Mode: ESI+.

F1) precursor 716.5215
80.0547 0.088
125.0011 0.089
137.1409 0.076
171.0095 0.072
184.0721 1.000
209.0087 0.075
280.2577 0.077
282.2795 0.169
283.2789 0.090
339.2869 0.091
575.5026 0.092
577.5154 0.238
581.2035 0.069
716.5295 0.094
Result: Ion formula C39H75NO8P+; adduct and structure open. Likely class: Glycerophospholipids. It comes off at 8.7 min.
Peaks:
282.2795 C18H36NO+
575.5026 C37H67O4+
716.5295 C39H75NO8P+ (precursor)

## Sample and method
MS platform: maXis
Sample metadata: run type: blank
Data set: Rapid Response CF94
